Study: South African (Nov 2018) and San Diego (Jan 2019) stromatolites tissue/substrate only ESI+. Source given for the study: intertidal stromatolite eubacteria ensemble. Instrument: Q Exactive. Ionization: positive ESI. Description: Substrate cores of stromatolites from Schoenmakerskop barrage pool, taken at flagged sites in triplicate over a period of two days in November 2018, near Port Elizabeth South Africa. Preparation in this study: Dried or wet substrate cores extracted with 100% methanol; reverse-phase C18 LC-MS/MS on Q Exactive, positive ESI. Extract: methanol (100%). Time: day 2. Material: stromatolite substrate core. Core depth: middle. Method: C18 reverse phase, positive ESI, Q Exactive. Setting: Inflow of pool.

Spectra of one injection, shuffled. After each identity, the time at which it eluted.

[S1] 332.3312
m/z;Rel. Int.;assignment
332.331;100;precursor
267.749;2;
254.815;2;
240.268;27;C16H34N+ (loss of C7H8)
234.837;2;
195.970;3;
149.059;9;
91.054;46;C7H7+
87.977;2;
[S2] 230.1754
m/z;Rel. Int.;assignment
230.175;18;precursor
212.164;10;C12H22NO2+ (loss of H2O)
184.169;100;C11H22NO+ (loss of CH2O2)
167.143;4;C11H19O+ (loss of CH5NO2)
166.159;34;C11H20N+ (loss of CH2O2 + H2O)
149.132;13;C11H17+ (loss of CH7NO3)
107.085;5;C8H11+
95.085;4;
93.070;7;C7H9+
81.070;7;C6H9+
[S3] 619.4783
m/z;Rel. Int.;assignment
421.404;82;C28H53O2+
403.393;51;
395.388;25;C26H51O2+
385.383;26;
361.346;58;
359.366;11;
349.346;12;C24H45O+
343.336;18;
149.132;17;C11H17+
137.133;21;C10H17+
135.117;27;C10H15+
125.132;13;C9H17+
123.117;50;C9H15+
121.101;23;C9H13+
111.117;34;C8H15+
109.101;84;C8H13+
107.086;12;C8H11+
97.101;64;C7H13+
95.086;100;C7H11+
93.070;11;C7H9+
83.086;58;C6H11+
81.070;76;C6H9+
[S4] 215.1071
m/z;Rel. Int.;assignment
215.107;100;precursor
211.964;4;
197.096;6;C14H13O+ (loss of H2O)
187.111;10;C13H15O+ (loss of CO)
182.907;3;
173.060;44;C11H9O2+ (loss of C3H6)
171.117;7;C13H15+ (loss of CO2)
169.102;12;C13H13+ (loss of CH2O2)
161.060;12;C10H9O2+ (loss of C4H6)
145.065;5;C10H9O+ (loss of C4H6O)
143.085;4;C11H11+ (loss of C3H4O2)
137.059;4;
129.070;12;C10H9+ (loss of C4H6O2)
91.054;4;C7H7+
[S5] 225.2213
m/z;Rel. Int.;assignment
225.221;26;precursor
207.210;9;C15H27+ (loss of H2O)
169.879;5;
137.133;6;C10H17+ (loss of C5H12O)
126.070;5;
123.116;25;C9H15+
114.850;6;
113.963;7;
113.096;98;C7H13O+
109.101;30;C8H13+
99.044;7;
97.101;14;C7H13+
95.085;47;C7H11+
85.101;100;C6H13+
83.086;8;C6H11+
81.070;26;C6H9+
[S6] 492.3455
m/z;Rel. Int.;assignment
492.346;34;precursor
483.219;3;
474.334;27;C25H49NO5P+ (loss of H2O)
418.309;10;C22H45NO4P+ (loss of C3H6O2)
338.342;63;C22H44NO+
320.331;100;C22H42N+
273.816;3;
220.934;4;
155.010;6;C3H8O5P+
109.101;5;C8H13+
98.984;8;H4O4P+
97.101;3;
95.085;6;C7H11+
90.977;4;
84.081;4;C5H10N+
83.086;4;C6H11+
81.070;8;C6H9+
[S7] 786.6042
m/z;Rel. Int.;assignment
699.546;7;
525.411;3;
184.073;100;C5H15NO4P+
125.000;6;C2H6O4P+
86.097;11;C5H12N+
[S8] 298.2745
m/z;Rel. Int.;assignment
298.274;19;precursor
252.268;100;C17H34N+ (loss of CH2O2)
109.101;5;C8H13+
97.101;4;
95.085;10;C7H11+
83.085;6;C6H11+
81.070;8;C6H9+
[S9] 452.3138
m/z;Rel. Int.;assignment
452.313;25;precursor
434.303;22;C22H45NO5P+ (loss of H2O)
378.275;6;C19H41NO4P+ (loss of C3H6O2)
298.310;46;C19H40NO+
280.300;100;C19H38N+
155.010;6;C3H8O5P+
84.081;8;C5H10N+
[S10] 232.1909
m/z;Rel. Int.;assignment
232.191;4;precursor
214.180;60;C12H24NO2+ (loss of H2O)
169.159;4;
168.175;100;C11H22N+ (loss of CH2O2 + H2O)
151.148;5;C11H19+ (loss of CH7NO3)
109.101;5;C8H13+
95.085;19;C7H11+
81.070;6;C6H9+
[S11] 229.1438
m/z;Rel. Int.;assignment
229.142;20;precursor
193.122;12;C12H17O2+ (loss of 2 H2O)
183.138;15;C11H19O2+ (loss of CH2O2)
175.112;16;C12H15O+ (loss of 3 H2O)
165.127;35;C11H17O+ (loss of CH2O2 + H2O)
155.143;43;C10H19O+ (loss of C2H2O3)
147.117;100;C11H15+ (loss of CH6O4)
145.049;12;C6H9O4+ (loss of C6H12)
135.117;10;C10H15+ (loss of C2H6O4)
133.101;11;C10H13+ (loss of C2H8O4)
127.039;13;C6H7O3+
123.117;9;C9H15+
121.101;12;C9H13+
119.085;16;C9H11+
109.101;30;C8H13+
107.085;11;C8H11+
105.070;37;C8H9+
99.044;15;C5H7O2+
95.085;36;C7H11+
93.070;10;C7H9+
91.054;14;C7H7+
81.070;36;C6H9+
[S12] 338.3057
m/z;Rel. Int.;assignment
320.295;71;C21H38NO+ (loss of H2O)
302.283;13;C21H36N+ (loss of 2 H2O)
207.210;10;
159.117;10;
145.101;17;
135.117;13;C10H15+
133.101;15;C10H13+
131.085;15;
123.117;12;C9H15+
121.101;11;C9H13+
119.086;13;C9H11+
109.101;24;C8H13+
107.085;14;C8H11+
105.070;15;C8H9+
95.085;51;C7H11+
94.065;9;
93.070;14;C7H9+
91.054;12;C7H7+
86.060;58;
81.070;100;C6H9+
80.050;10;
79.055;14;C6H7+
[S13] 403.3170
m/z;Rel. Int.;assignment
385.307;10;C21H41N2O4+ (loss of H2O)
367.296;26;C21H39N2O3+ (loss of 2 H2O)
349.283;11;
338.272;5;
331.274;4;
237.222;4;
173.092;6;C7H13N2O3+
155.081;6;C7H11N2O2+
132.065;4;C5H10NO3+
131.082;48;C5H11N2O2+
114.055;37;C5H8NO2+
113.071;100;C5H9N2O+
102.055;8;C4H8NO2+
86.060;11;C4H8NO+
[S14] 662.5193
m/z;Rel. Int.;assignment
644.508;20;C36H70NO8+ (loss of H2O)
626.496;15;C36H68NO7+ (loss of 2 H2O)
346.259;8;C18H36NO5+
328.249;15;C18H34NO4+
316.285;13;C18H38NO3+
311.221;100;C18H31O4+
310.237;26;C18H32NO3+
293.211;17;C18H29O3+
292.227;15;C18H30NO2+
264.233;9;C17H30NO+
222.221;11;C15H28N+
197.190;18;C13H25O+
131.085;8;C10H11+
123.044;9;C7H7O2+
118.050;9;C4H8NO3+
109.101;8;C8H13+
100.039;27;C4H6NO2+
97.101;13;C7H13+
96.044;8;C5H6NO+
95.086;22;C7H11+
84.045;15;C4H6NO+
81.070;9;C6H9+
[S15] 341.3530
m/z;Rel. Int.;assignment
341.353;100;precursor
324.326;27;C21H42NO+ (loss of NH3)
157.123;3;
103.123;8;C5H15N2+
95.085;4;C7H11+
86.096;88;C5H12N+
81.070;3;
[S16] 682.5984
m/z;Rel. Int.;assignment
682.598;98;precursor
543.074;4;
505.528;4;
458.384;23;C26H52NO5+
446.384;100;C25H52NO5+
236.149;4;C10H22NO5+
162.112;5;C7H16NO3+
144.102;6;
115.976;3;
[S17] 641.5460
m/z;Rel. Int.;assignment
641.545;25;precursor
383.329;14;
366.301;9;C22H40NO3+
365.316;31;C22H41N2O2+
347.306;5;C22H39N2O+
319.309;4;
141.066;4;
116.071;12;C5H10NO2+
115.087;100;C5H11N2O+
[S18] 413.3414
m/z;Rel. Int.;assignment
413.341;38;precursor
395.331;56;C28H43O+ (loss of H2O)
241.159;7;C17H21O+
229.159;5;C16H21O+
227.143;9;C16H19O+
215.144;8;C15H19O+
213.127;5;C15H17O+
201.127;5;C14H17O+
191.106;100;C12H15O2+
187.112;6;C13H15O+
175.112;32;C12H15O+
173.096;66;C12H13O+
97.101;3;
95.086;5;C7H11+
81.070;3;
[S19] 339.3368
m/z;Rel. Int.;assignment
322.310;13;C21H40NO+ (loss of NH3)
321.326;5;C21H41N2+ (loss of H2O)
304.300;39;C21H38N+ (loss of H2O + NH3)
292.332;6;
292.300;100;C20H38N+ (loss of CH5NO)
275.272;22;C20H35+ (loss of CH8N2O)
198.221;4;
184.207;4;
149.132;10;C11H17+
135.117;34;C10H15+
121.101;25;C9H13+
109.101;16;C8H13+
108.080;6;C7H10N+
107.085;13;C8H11+
95.085;22;C7H11+
94.065;5;C6H8N+
93.070;20;C7H9+
91.054;4;C7H7+
83.086;6;C6H11+
82.065;6;C5H8N+
81.070;16;C6H9+
79.054;11;C6H7+

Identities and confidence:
S1 (332.3312): [M]+ of C23H42N: Benzyl-dimethyl-tetradecylammonium, CCCCCCCCCCCCCC[N+](C)(C)Cc1ccccc1, or an isomer much like it. Class: Benzene and substituted derivatives. tR 5.6 min.
Structure candidates for C23H42N [M]+, most likely first: Benzyl-dimethyl-tetradecylammonium, CCCCCCCCCCCCCC[N+](C)(C)Cc1ccccc1 0.98; other 0.02
S2 (230.1754): Ion formula C12H24NO3+; adduct and structure open. Class: Carboxylic acids and derivatives. tR 3.1 min.
S3 (619.4783): Likely formula C34H66O9 ([M+H]+, ion C34H67O9+). tR 5.7 min.
S4 (215.1071): Ion formula C14H15O2+; adduct and structure open. tR 3.9 min.
S5 (225.2213): Ion formula C15H29O+; adduct and structure open. tR 5.1 min.
S6 (492.3455): Lipid LPE O-20:2 (C25H50NO6P, [M+H]+); chains and positions are not fixed. tR 5.8 min.
S7 (786.6042): PC 36:2, C44H84NO8P, [M+H]+; phosphatidylcholine by its class-specific fragments. Sum composition; the individual chains are not resolved. tR 9.2 min.
S8 (298.2745): Likely formula C18H35NO2 ([M+H]+, ion C18H36NO2+). tR 4.6 min.
Structure candidates for C18H35NO2 [M+H]+, most likely first: 2-aminooctadec-9-enoic acid, CCCCCCCCC=CCCCCCCC(N)C(=O)O 0.41; 6-dodecylpiperidine-2-carboxylic acid, CCCCCCCCCCCCC1CCCC(C(=O)O)N1 0.06; other 0.53
S9 (452.3138): Lipid LPE O-17:1 (C22H46NO6P, [M+H]+); chains and positions are not fixed. tR 5.3 min.
S10 (232.1909): Likely formula C12H25NO3 ([M+H]+, ion C12H26NO3+). Class: Carboxylic acids and derivatives. tR 3.0 min.
Structure candidates for C12H25NO3 [M+H]+, most likely first: 2-amino-3-hydroxydodecanoic acid, CCCCCCCCCC(O)C(N)C(=O)O 0.30; 2-amino-12-hydroxydodecanoic acid, NC(CCCCCCCCCCO)C(=O)O 0.09; 2-amino-5-hydroxydodecanoic acid, CCCCCCCC(O)CCC(N)C(=O)O 0.06; CC(O)CCCCCCCCC(N)C(=O)O (in silico) 0.04; other 0.51
S11 (229.1438): Likely formula C12H20O4 ([M+H]+, ion C12H21O4+). tR 2.7 min.
S12 (338.3057): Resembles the [M+H]+ spectrum of FA 20:2 (m/z 309.2788); the precursor differs by +CH3N. Likely C21H39NO2, observed as [M+H]+. The link is tentative. tR 4.9 min.
S13 (403.3170): Likely formula C21H42N2O5 ([M+H]+, ion C21H43N2O5+). Class: Carboxylic acids and derivatives. tR 4.3 min.
S14 (662.5193): Likely formula C36H71NO9 ([M+H]+, ion C36H72NO9+). tR 8.3 min.
S15 (341.3530): Likely formula C21H44N2O ([M+H]+, ion C21H45N2O+). Class: Fatty Acyls. tR 4.9 min.
Structure candidates for C21H44N2O [M+H]+, most likely first: N-(5-aminopentyl)hexadecanamide, CCCCCCCCCCCCCCCC(=O)NCCCCCN (in silico) 0.11; other 0.89
S16 (682.5984): Precursor ion composition C41H80NO6+; no structure assigned. tR 8.5 min.
S17 (641.5460): Likely formula C37H72N2O6 ([M+H]+, ion C37H73N2O6+). Class: Carboxylic acids and derivatives. tR 8.8 min.
Structure candidates for C37H72N2O6 [M+H]+, most likely first: CC(C)CCCCCCCCCCCC(CC(=O)NC(CCCN)C(=O)O)OC(=O)CC(O)CCCCCCCCCC(C)C (in silico) 0.12; CC(C)CCCCCCCCCCCC(O)CC(=O)NC(CCCN)C(=O)OC(CCCCCCCCCC(C)C)CC(=O)O (in silico) 0.04; other 0.84
S18 (413.3414): Likely formula C28H44O2 ([M+H]+, ion C28H45O2+). Class: Steroids and steroid derivatives. tR 8.0 min.
Structure candidates for C28H44O2 [M+H]+, most likely first: CC(C)C(C)CCC(C)C1CCC2C3=C(CCC21C)C1(C)CCC(O)CC1=CC3=O (in silico) 0.20; other 0.80
S19 (339.3368): Likely formula C21H42N2O ([M+H]+, ion C21H43N2O+). tR 5.0 min.
